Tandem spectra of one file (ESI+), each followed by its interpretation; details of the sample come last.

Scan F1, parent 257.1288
242.1053 100 C14H14N2O2+•
257.1300 48 C15H17N2O2+ (precursor)
149.0605 41 C9H9O2+
133.0654 27 C9H9O+
161.0604 16 C10H9O2+ loss of C5H8N2
123.0444 15 C7H7O2+
121.0654 14 C8H9O+
80.9479 9
178.8307 7
107.0503 6 C7H7O+
82.9453 6
117.1008 6
57.0339 5 C3H5O+
Identity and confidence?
Composition C15H17N2O2+; not identified further. Confidence 0.99. Eluted at 676 s.

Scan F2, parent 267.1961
213.1647 100 C16H21+ loss of 3 H2O
249.1853 43 C16H25O2+ loss of H2O
231.1752 38 C16H23O+ loss of 2 H2O
189.1641 24 C14H21+ loss of C2H6O3
267.1975 20 C16H27O3+ (precursor)
175.1130 19
110.0842 19
173.1331 18 C13H17+ loss of C3H10O3
133.1018 17 C10H13+
193.1058 17
147.1175 15 C11H15+
157.1017 15
107.0857 14 C8H11+
80.9482 13
171.1174 13 C13H15+ loss of C3H12O3
95.0856 12 C7H11+
69.0702 12 C5H9+
207.1218 12
What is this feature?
Composition C16H27O3+; not identified further. Confidence 1.00. Eluted at 848 s.

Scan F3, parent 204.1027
144.0449 100 C9H6NO+ loss of C3H8O
204.1027 22 C12H14NO2+ (precursor)
137.0604 10 C8H9O2+ loss of C4H5N
98.1049 9
126.0998 8
67.0546 6 C5H7+
108.0893 6
199.9285 6
106.0654 5 C7H8N+ loss of C5H6O2
75.0940 5
83.0858 5 C6H11+
103.0952 5
Which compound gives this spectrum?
Composition C12H14NO2+; not identified further. Confidence 0.99. Eluted at 763 s.

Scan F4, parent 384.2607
59.0495 100 C3H7O+
117.0551 50 C5H9O3+
117.0915 11 C6H13O2+
80.9479 6
57.0337 5 C3H5O+
72.0809 4
58.9710 4
Which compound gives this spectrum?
Likely formula C17H34O8 ([M+NH4]+, ion C17H38NO8+). Confidence 0.96. Eluted at 687 s.

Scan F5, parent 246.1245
185.0843 100 C12H11NO+•
186.0920 93 C12H12NO+ loss of CH4N2O
168.0818 17 C12H10N+ loss of CH6N2O2
102.0918 14 C5H12NO+
182.0450 11
228.1029 11
84.0810 8 C5H10N+
146.0971 8 C10H12N+
Annotation?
Ion C13H16N3O2+; neutral C13H15N3O2, RDBE 8; structure open. Eluted at 616 s.

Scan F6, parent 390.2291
191.1073 100 C12H15O2+
135.0809 66 C9H11O+
80.9482 16
223.1339 12 C13H19O3+
208.1190 10 C8H18NO5+
161.0968 7 C11H13O+
89.0600 7
107.0494 6 C7H7O+
133.0653 5 C9H9O+
71.0856 4 C5H11+
Which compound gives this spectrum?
Likely formula C22H28O5 ([M+NH4]+, ion C22H32NO5+). Confidence 0.98. Eluted at 959 s.
Ranked candidates for C22H28O5 [M+NH4]+: COCC(O)COc1ccc(C(C)(C)c2ccc(OCC3CO3)cc2)cc1 (46%); COC(CO)COc1ccc(C(C)(C)c2ccc(OCC3CO3)cc2)cc1 (10%); something else (44%)

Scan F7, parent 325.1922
86.0967 100 C5H12N+
91.0545 75 C7H7+
233.1654 43 C14H21N2O+ loss of C6H4O
84.0811 18 C5H10N+
109.0451 9
262.1033 6
Best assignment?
Composition C20H25N2O2+; not identified further. Confidence 0.99. Eluted at 770 s.

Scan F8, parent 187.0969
109.1017 100 C8H13+ loss of CH2O4
67.0546 57 C5H7+
95.0859 49 C7H11+ loss of C2H4O4
155.1073 35
88.0218 26
137.0966 19
119.0860 16
81.0703 14 C6H9+
83.0859 12 C6H11+
113.0239 11
93.0703 10 C7H9+ loss of C2H6O4
85.0286 9
71.0493 9 C4H7O+
85.0652 8 C5H9O+
173.1177 6
127.0393 6 C6H7O3+ loss of C3H8O
113.0600 6 C6H9O2+ loss of C3H6O2
55.0545 5 C4H7+
Annotation?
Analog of FA 9:2; mass difference +31.9898, +O2. Formula C9H14O4, [M+H]+. The formula is firmer than the structure. Eluted at 875 s.

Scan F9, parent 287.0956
121.0653 100 C8H9O+
161.0603 42 C10H9O2+
162.0681 10 C10H10O2+•
179.0709 9 C10H11O3+
137.0604 7 C8H9O2+
163.0760 7 C10H11O2+
102.0917 6
177.0681 5
133.0654 5 C9H9O+
241.0539 5 C11H13O4S+ loss of C2H6O
69.0701 5
58.0655 4
What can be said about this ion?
Formula C13H18O5S, ion [M+H]+. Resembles Ethofumesate (CCOC1Oc2ccc(OS(C)(=O)=O)cc2C1(C)C) but not peak for peak; possibly an isomer. Eluted at 897 s.

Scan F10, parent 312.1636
204.1391 100 C13H18NO+
202.1234 28 C13H16NO+
160.1126 23 C11H14N+
177.1154 17 C11H15NO+•
162.0919 13 C10H12NO+
134.0970 12 C9H12N+
146.0969 11 C10H12N+
175.1362 8
188.1077 6 C12H14NO+
217.1467 6
174.1284 4 C12H16N+
Identity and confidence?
Best ion formula, uncertain: C16H26NO3S+. Confidence 0.58. Eluted at 853 s.

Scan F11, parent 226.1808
81.0702 100 C6H9+
226.1813 99 C13H24NO2+ (precursor)
97.0651 90 C6H9O+
137.1331 74 C10H17+ loss of C3H7NO2
91.0545 67 C7H7+
151.0760 59
208.1705 50 C13H22NO+ loss of H2O
120.0561 49
107.0497 34 C7H7O+
194.1183 32
153.1279 30 C10H17O+ loss of C3H7NO
135.1172 29 C10H15+ loss of C3H9NO2
95.0858 29 C7H11+
72.0447 22 C3H6NO+
133.0650 22
163.0763 21
134.0968 18
93.0703 15 C7H9+
Best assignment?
Composition C13H24NO2+; not identified further. Confidence 0.99. Eluted at 738 s.

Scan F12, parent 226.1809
180.1753 100 C12H22N+ loss of CH2O2
151.0759 48
163.1487 48 C12H19+ loss of CH5NO2
91.0545 47 C7H7+
81.0702 46 C6H9+
83.0859 45 C6H11+
95.0859 41 C7H11+
226.1812 35 C13H24NO2+ (precursor)
97.1015 34 C7H13+
120.0560 33
121.1016 33 C9H13+
107.0859 29 C8H11+
181.1724 26
93.0703 20 C7H9+
69.0703 19 C5H9+
107.0498 19 C7H7O+
67.0547 18 C5H7+
173.1329 18 C13H17+ loss of 2 H2O + NH3
Annotation?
Likely formula C13H23NO2 ([M+H]+, ion C13H24NO2+). Confidence 0.71. Eluted at 800 s.

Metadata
Instrument: Q Exactive
Preparation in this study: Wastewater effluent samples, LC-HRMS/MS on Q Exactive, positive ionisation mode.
Material: wastewater effluent
Method: positive mode LC-MS/MS Q Exactive
Study: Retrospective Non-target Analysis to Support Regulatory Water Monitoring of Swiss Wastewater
